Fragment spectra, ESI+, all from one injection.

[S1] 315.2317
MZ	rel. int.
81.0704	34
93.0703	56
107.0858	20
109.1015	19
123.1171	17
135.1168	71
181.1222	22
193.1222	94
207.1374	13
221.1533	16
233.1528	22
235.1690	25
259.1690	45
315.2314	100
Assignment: Likely formula C21H30O2 ([M+H]+, ion C21H31O2+). It comes off at 486 s.
Candidates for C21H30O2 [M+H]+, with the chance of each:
  delta9-Tetrahydrocannabinol, CCCCCc1cc(O)c2c(c1)OC(C)(C)C1CCC(C)=CC21 0.21
  Cannabidiol, C=C(C)C1CCC(C)=CC1c1c(O)cc(CCCCC)cc1O 0.19
  Isotetrahydrocannabinol, C=C(C)C1CCC2(C)CC1c1c(O)cc(CCCCC)cc1O2 0.04
  C=C(C)C1CCC=C(C)C1c1c(O)cc(CCCCC)cc1O 0.04
  CC=CC1CCC(C)=CC1c1c(O)cc(CCCCC)cc1O 0.04
  not listed 0.48
Annotated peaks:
  315.2314 = precursor
  259.1690 = C17H23O2+ loss of C4H8
  235.1690 = C15H23O2+ loss of C6H8
  233.1528 = C15H21O2+ loss of C6H10
  221.1533 = C14H21O2+ loss of C7H10
  207.1374 = C13H19O2+
  193.1222 = C12H17O2+
  181.1222 = C11H17O2+
  135.1168 = C10H15+
  123.1171 = C9H15+
  109.1015 = C8H13+
  107.0858 = C8H11+
  93.0703 = C7H9+
  81.0704 = C6H9+

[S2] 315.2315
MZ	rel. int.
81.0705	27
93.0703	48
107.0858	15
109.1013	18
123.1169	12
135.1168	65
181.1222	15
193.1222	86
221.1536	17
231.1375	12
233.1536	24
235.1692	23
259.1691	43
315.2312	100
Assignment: Likely formula C21H30O2 ([M+H]+, ion C21H31O2+). It comes off at 496 s.
Candidates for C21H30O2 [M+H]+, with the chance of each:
  delta9-Tetrahydrocannabinol, CCCCCc1cc(O)c2c(c1)OC(C)(C)C1CCC(C)=CC21 0.21
  Cannabidiol, C=C(C)C1CCC(C)=CC1c1c(O)cc(CCCCC)cc1O 0.19
  Isotetrahydrocannabinol, C=C(C)C1CCC2(C)CC1c1c(O)cc(CCCCC)cc1O2 0.04
  C=C(C)C1CCC=C(C)C1c1c(O)cc(CCCCC)cc1O 0.04
  CC=CC1CCC(C)=CC1c1c(O)cc(CCCCC)cc1O 0.04
  not listed 0.48
Annotated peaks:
  315.2312 = precursor
  259.1691 = C17H23O2+ loss of C4H8
  235.1692 = C15H23O2+ loss of C6H8
  233.1536 = C15H21O2+ loss of C6H10
  231.1375 = C15H19O2+ loss of C6H12
  221.1536 = C14H21O2+ loss of C7H10
  193.1222 = C12H17O2+
  181.1222 = C11H17O2+
  135.1168 = C10H15+
  123.1169 = C9H15+
  109.1013 = C8H13+
  107.0858 = C8H11+
  93.0703 = C7H9+
  81.0705 = C6H9+

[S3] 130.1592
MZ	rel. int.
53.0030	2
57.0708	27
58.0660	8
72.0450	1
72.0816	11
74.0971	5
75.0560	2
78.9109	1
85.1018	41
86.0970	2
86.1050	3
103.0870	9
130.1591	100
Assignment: The ion is C8H20N+. It comes off at 484 s.
Annotated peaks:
  130.1591 = precursor
  86.0970 = C5H12N+ loss of C3H8
  85.1018 = C6H13+ loss of C2H7N
  74.0971 = C4H12N+ loss of C4H8
  72.0816 = C4H10N+ loss of C4H10
  58.0660 = C3H8N+ loss of C5H12
  57.0708 = C4H9+ loss of C4H11N

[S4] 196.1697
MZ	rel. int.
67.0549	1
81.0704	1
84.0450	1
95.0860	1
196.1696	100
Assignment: The ion is C12H22NO+. It comes off at 490 s.
Candidates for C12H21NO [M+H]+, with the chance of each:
  N-prop-2-ynylnonanamide, C#CCNC(=O)CCCCCCCC 0.07
  CCCCCC=CCC1CCC(=O)N1 (in silico) 0.05
  not listed 0.88
Annotated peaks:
  196.1696 = precursor
  95.0860 = C7H11+
  84.0450 = C4H6NO+
  81.0704 = C6H9+
  67.0549 = C5H7+

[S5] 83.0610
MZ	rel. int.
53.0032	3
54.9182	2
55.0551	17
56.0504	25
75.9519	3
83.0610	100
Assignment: Not annotated. It comes off at 485 s.

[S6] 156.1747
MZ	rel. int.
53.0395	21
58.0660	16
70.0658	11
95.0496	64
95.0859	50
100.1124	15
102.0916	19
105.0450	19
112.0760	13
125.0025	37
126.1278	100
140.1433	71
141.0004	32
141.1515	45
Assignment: The ion is C10H22N+. It comes off at 495 s.
Annotated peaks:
  140.1433 = C9H18N+ loss of CH4
  126.1278 = C8H16N+ loss of C2H6
  100.1124 = C6H14N+ loss of C4H8
  70.0658 = C4H8N+ loss of C6H14
  58.0660 = C3H8N+ loss of C7H14
  53.0395 = C4H5+

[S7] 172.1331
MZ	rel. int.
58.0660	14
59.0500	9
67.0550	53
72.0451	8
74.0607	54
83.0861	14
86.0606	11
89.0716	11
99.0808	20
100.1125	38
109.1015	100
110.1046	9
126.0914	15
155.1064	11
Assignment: The ion is C9H18NO2+. It comes off at 493 s.
Annotated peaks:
  155.1064 = C9H15O2+ loss of NH3
  109.1015 = C8H13+ loss of CH5NO2
  99.0808 = C6H11O+ loss of C3H7NO
  83.0861 = C6H11+ loss of C3H7NO2
  67.0550 = C5H7+
  59.0500 = C3H7O+

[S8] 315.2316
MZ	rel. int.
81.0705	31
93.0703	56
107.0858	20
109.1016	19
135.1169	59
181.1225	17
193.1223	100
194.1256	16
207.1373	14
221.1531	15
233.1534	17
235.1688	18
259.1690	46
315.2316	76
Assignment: Likely formula C21H30O2 ([M+H]+, ion C21H31O2+). It comes off at 491 s.
Candidates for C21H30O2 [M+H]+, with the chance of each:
  delta9-Tetrahydrocannabinol, CCCCCc1cc(O)c2c(c1)OC(C)(C)C1CCC(C)=CC21 0.21
  Cannabidiol, C=C(C)C1CCC(C)=CC1c1c(O)cc(CCCCC)cc1O 0.19
  Isotetrahydrocannabinol, C=C(C)C1CCC2(C)CC1c1c(O)cc(CCCCC)cc1O2 0.04
  C=C(C)C1CCC=C(C)C1c1c(O)cc(CCCCC)cc1O 0.04
  CC=CC1CCC(C)=CC1c1c(O)cc(CCCCC)cc1O 0.04
  not listed 0.48
Annotated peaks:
  315.2316 = precursor
  259.1690 = C17H23O2+ loss of C4H8
  235.1688 = C15H23O2+ loss of C6H8
  233.1534 = C15H21O2+ loss of C6H10
  221.1531 = C14H21O2+ loss of C7H10
  207.1373 = C13H19O2+
  193.1223 = C12H17O2+
  181.1225 = C11H17O2+
  135.1169 = C10H15+
  109.1016 = C8H13+
  107.0858 = C8H11+
  93.0703 = C7H9+
  81.0705 = C6H9+

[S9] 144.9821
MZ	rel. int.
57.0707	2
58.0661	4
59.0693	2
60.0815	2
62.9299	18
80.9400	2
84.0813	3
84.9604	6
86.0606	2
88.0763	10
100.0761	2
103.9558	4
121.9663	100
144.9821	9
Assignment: No confident match or formula. It comes off at 498 s.

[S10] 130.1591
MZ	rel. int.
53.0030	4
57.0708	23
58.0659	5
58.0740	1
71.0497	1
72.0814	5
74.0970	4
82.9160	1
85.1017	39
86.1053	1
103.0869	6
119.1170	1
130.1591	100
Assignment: The ion is C8H20N+. It comes off at 482 s.
Annotated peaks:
  130.1591 = precursor
  85.1017 = C6H13+ loss of C2H7N
  74.0970 = C4H12N+ loss of C4H8
  72.0814 = C4H10N+ loss of C4H10
  58.0659 = C3H8N+ loss of C5H12
  57.0708 = C4H9+ loss of C4H11N

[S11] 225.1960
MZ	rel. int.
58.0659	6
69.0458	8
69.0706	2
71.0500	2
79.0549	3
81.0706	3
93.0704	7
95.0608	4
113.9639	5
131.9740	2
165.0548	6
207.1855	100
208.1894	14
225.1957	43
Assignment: Likely formula C13H24N2O ([M+H]+, ion C13H25N2O+). It comes off at 484 s.
Candidates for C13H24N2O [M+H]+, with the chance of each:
  1-(1H-imidazol-2-yl)decan-1-ol, CCCCCCCCCC(O)c1ncc[nH]1 0.36
  1-(1H-imidazol-2-yl)decan-2-ol, CCCCCCCCC(O)Cc1ncc[nH]1 0.12
  CCCCCCCCCC(O)c1cnc[nH]1 (in silico) 0.04
  not listed 0.48
Annotated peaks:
  225.1957 = precursor
  207.1855 = C13H23N2+ loss of H2O
  95.0608 = C5H7N2+
  93.0704 = C7H9+
  58.0659 = C3H8N+

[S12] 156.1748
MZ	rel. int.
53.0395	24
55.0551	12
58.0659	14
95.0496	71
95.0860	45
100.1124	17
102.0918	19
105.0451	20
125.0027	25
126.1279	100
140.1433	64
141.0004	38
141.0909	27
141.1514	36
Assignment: The ion is C10H22N+. It comes off at 486 s.
Annotated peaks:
  140.1433 = C9H18N+ loss of CH4
  126.1279 = C8H16N+ loss of C2H6
  100.1124 = C6H14N+ loss of C4H8
  58.0659 = C3H8N+ loss of C7H14
  55.0551 = C4H7+
  53.0395 = C4H5+

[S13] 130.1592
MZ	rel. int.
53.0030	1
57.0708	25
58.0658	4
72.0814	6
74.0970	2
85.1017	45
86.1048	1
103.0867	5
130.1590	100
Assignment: The ion is C8H20N+. Likely class: Organonitrogen compounds. It comes off at 491 s.
Annotated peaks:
  130.1590 = precursor
  85.1017 = C6H13+ loss of C2H7N
  74.0970 = C4H12N+ loss of C4H8
  72.0814 = C4H10N+ loss of C4H10
  58.0658 = C3H8N+ loss of C5H12
  57.0708 = C4H9+ loss of C4H11N

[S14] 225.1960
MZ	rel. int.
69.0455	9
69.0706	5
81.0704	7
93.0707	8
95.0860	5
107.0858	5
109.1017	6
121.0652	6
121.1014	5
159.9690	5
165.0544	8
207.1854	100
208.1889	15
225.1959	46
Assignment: Likely formula C13H24N2O ([M+H]+, ion C13H25N2O+). It comes off at 493 s.
Candidates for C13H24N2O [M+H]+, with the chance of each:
  1-(1H-imidazol-2-yl)decan-1-ol, CCCCCCCCCC(O)c1ncc[nH]1 0.36
  1-(1H-imidazol-2-yl)decan-2-ol, CCCCCCCCC(O)Cc1ncc[nH]1 0.12
  CCCCCCCCCC(O)c1cnc[nH]1 (in silico) 0.04
  not listed 0.48
Annotated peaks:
  225.1959 = precursor
  207.1854 = C13H23N2+ loss of H2O
  121.1014 = C9H13+
  121.0652 = C8H9O+
  109.1017 = C8H13+
  107.0858 = C8H11+
  95.0860 = C7H11+
  93.0707 = C7H9+
  81.0704 = C6H9+
  69.0706 = C5H9+
  69.0455 = C3H5N2+

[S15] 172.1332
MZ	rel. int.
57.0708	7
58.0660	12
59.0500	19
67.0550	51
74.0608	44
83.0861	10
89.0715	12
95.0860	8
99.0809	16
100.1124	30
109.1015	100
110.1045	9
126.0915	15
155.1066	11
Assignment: The ion is C9H18NO2+. It comes off at 483 s.
Annotated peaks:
  155.1066 = C9H15O2+ loss of NH3
  109.1015 = C8H13+ loss of CH5NO2
  99.0809 = C6H11O+ loss of C3H7NO
  95.0860 = C7H11+ loss of C2H7NO2
  83.0861 = C6H11+ loss of C3H7NO2
  67.0550 = C5H7+
  59.0500 = C3H7O+
  57.0708 = C4H9+

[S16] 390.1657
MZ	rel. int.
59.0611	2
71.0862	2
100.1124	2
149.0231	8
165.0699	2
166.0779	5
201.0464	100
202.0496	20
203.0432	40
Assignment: Not annotated. It comes off at 491 s.

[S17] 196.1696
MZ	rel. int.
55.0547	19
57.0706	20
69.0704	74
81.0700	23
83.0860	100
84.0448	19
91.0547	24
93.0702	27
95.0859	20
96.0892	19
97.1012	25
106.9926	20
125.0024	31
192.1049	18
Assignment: The ion is C12H22NO+. It comes off at 499 s.
Annotated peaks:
  97.1012 = C7H13+ loss of C5H9NO
  95.0859 = C7H11+
  93.0702 = C7H9+
  91.0547 = C7H7+
  84.0448 = C4H6NO+
  83.0860 = C6H11+
  81.0700 = C6H9+
  69.0704 = C5H9+
  57.0706 = C4H9+
  55.0547 = C4H7+

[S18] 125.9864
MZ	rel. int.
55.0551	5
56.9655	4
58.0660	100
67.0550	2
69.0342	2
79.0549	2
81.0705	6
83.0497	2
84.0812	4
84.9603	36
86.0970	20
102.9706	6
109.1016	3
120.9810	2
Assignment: No confident match or formula. It comes off at 492 s.

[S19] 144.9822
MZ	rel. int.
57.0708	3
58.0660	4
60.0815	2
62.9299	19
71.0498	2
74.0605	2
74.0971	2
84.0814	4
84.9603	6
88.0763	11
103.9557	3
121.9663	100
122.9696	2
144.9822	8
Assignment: Unknown. It comes off at 489 s.

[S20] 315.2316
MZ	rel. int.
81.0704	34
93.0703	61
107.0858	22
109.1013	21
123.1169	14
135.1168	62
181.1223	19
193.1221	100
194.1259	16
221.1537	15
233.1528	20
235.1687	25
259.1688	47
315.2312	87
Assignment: Likely formula C21H30O2 ([M+H]+, ion C21H31O2+). It comes off at 482 s.
Candidates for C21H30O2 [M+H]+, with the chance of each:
  delta9-Tetrahydrocannabinol, CCCCCc1cc(O)c2c(c1)OC(C)(C)C1CCC(C)=CC21 0.21
  Cannabidiol, C=C(C)C1CCC(C)=CC1c1c(O)cc(CCCCC)cc1O 0.19
  Isotetrahydrocannabinol, C=C(C)C1CCC2(C)CC1c1c(O)cc(CCCCC)cc1O2 0.04
  C=C(C)C1CCC=C(C)C1c1c(O)cc(CCCCC)cc1O 0.04
  CC=CC1CCC(C)=CC1c1c(O)cc(CCCCC)cc1O 0.04
  not listed 0.48
Annotated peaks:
  315.2312 = precursor
  259.1688 = C17H23O2+ loss of C4H8
  235.1687 = C15H23O2+ loss of C6H8
  233.1528 = C15H21O2+ loss of C6H10
  221.1537 = C14H21O2+ loss of C7H10
  193.1221 = C12H17O2+
  181.1223 = C11H17O2+
  135.1168 = C10H15+
  123.1169 = C9H15+
  109.1013 = C8H13+
  107.0858 = C8H11+
  93.0703 = C7H9+
  81.0704 = C6H9+

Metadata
Organism listed for the study: Water
Method: in-house method, reversed-phase LC-HRMS
Material: river water passive sampler extract
Keywords: Network
MassIVE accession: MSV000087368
